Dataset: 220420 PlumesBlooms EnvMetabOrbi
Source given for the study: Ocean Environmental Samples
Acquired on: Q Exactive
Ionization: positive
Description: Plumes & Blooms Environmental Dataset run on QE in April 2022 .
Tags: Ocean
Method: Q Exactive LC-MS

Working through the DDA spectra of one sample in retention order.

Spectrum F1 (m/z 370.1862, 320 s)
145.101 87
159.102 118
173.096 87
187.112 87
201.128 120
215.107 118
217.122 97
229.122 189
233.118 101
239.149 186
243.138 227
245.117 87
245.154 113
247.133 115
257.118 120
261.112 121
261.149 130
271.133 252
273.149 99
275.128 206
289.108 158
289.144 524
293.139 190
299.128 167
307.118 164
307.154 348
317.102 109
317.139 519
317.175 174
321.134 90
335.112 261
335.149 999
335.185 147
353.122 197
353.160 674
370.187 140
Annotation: Ion C18H28NO7+, likely [M+NH4]+ of C18H24O7; structure open. Confidence 0.98.
Peak formulas, by exact mass: m/z 145.101 C11H13+; m/z 159.102 C8H15O3+; m/z 173.096 C12H13O+; m/z 187.112 C13H15O+; m/z 201.128 C14H17O+; m/z 217.122 C14H17O2+; m/z 229.122 C15H17O2+; m/z 233.118 C14H17O3+; m/z 239.149 C10H23O6+; m/z 243.138 C16H19O2+; m/z 245.117 C15H17O3+; m/z 245.154 C16H21O2+; m/z 247.133 C15H19O3+; m/z 257.118 C16H17O3+; m/z 261.112 C15H17O4+; m/z 261.149 C16H21O3+; m/z 271.133 C17H19O3+ (CH9NO4 lost); m/z 273.149 C17H21O3+ (CH7NO4 lost); m/z 275.128 C16H19O4+ (C2H9NO3 lost); m/z 289.108 C16H17O5+ (C2H11NO2 lost); m/z 289.144 C17H21O4+ (CH7NO3 lost); m/z 293.139 C16H21O5+ (C2H7NO2 lost); m/z 299.128 C18H19O4+ (H9NO3 lost); m/z 307.118 C16H19O6+ (C2H9NO lost); m/z 307.154 C17H23O5+ (CH5NO2 lost); m/z 317.139 C18H21O5+ (2 H2O + NH3 lost); m/z 321.134 C17H21O6+ (CH7NO lost); m/z 335.149 C18H23O6+ (H2O + NH3 lost); m/z 353.160 C18H25O7+ (NH3 lost); m/z 370.187 precursor

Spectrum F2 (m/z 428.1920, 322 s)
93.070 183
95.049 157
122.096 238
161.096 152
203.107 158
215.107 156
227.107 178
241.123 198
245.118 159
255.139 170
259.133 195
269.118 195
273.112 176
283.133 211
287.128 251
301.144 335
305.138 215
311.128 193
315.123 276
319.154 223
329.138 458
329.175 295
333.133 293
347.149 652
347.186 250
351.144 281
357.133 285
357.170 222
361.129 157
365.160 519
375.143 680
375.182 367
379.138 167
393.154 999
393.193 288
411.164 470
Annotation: Composition C20H30NO9+; not identified further. Confidence 1.00.
Peak formulas, by exact mass: m/z 93.070 C7H9+; m/z 95.049 C6H7O+; m/z 161.096 C11H13O+; m/z 203.107 C13H15O2+; m/z 215.107 C14H15O2+; m/z 227.107 C15H15O2+; m/z 245.118 C15H17O3+; m/z 255.139 C17H19O2+; m/z 259.133 C16H19O3+; m/z 269.118 C17H17O3+; m/z 283.133 C18H19O3+; m/z 287.128 C17H19O4+; m/z 301.144 C18H21O4+; m/z 305.138 C17H21O5+; m/z 311.128 C19H19O4+; m/z 315.123 C18H19O5+; m/z 319.154 C18H23O5+; m/z 329.138 C19H21O5+ (CH9NO4 lost); m/z 333.133 C18H21O6+ (C2H9NO3 lost); m/z 347.149 C19H23O6+ (CH7NO3 lost); m/z 351.144 C18H23O7+ (C2H7NO2 lost); m/z 357.133 C20H21O6+ (H9NO3 lost); m/z 361.129 C19H21O7+ (CH9NO2 lost); m/z 365.160 C19H25O7+ (CH5NO2 lost); m/z 375.143 C20H23O7+ (2 H2O + NH3 lost); m/z 393.154 C20H25O8+ (H2O + NH3 lost); m/z 411.164 C20H27O9+ (NH3 lost)

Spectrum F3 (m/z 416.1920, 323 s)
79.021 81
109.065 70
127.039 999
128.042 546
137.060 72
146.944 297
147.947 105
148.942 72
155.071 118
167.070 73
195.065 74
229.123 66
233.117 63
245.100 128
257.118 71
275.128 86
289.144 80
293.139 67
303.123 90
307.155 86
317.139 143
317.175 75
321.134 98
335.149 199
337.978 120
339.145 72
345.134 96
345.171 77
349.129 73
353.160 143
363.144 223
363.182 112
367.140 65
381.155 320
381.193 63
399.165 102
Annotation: Ion C19H30NO9+, likely [M+NH4]+ of C19H26O9; structure open. Confidence 0.99.
Peak formulas, by exact mass: m/z 109.065 C7H9O+; m/z 127.039 C6H7O3+; m/z 137.060 C8H9O2+; m/z 155.071 C8H11O3+; m/z 167.070 C9H11O3+; m/z 195.065 C10H11O4+; m/z 233.117 C14H17O3+; m/z 257.118 C16H17O3+; m/z 275.128 C16H19O4+; m/z 289.144 C17H21O4+; m/z 293.139 C16H21O5+; m/z 303.123 C17H19O5+; m/z 307.155 C17H23O5+; m/z 317.139 C18H21O5+ (CH9NO4 lost); m/z 321.134 C17H21O6+ (C2H9NO3 lost); m/z 335.149 C18H23O6+ (CH7NO3 lost); m/z 339.145 C17H23O7+ (C2H7NO2 lost); m/z 345.134 C19H21O6+ (H9NO3 lost); m/z 349.129 C18H21O7+ (CH9NO2 lost); m/z 353.160 C18H25O7+ (CH5NO2 lost); m/z 363.144 C19H23O7+ (2 H2O + NH3 lost); m/z 367.140 C18H23O8+ (CH7NO lost); m/z 381.155 C19H25O8+ (H2O + NH3 lost); m/z 399.165 C19H27O9+ (NH3 lost)
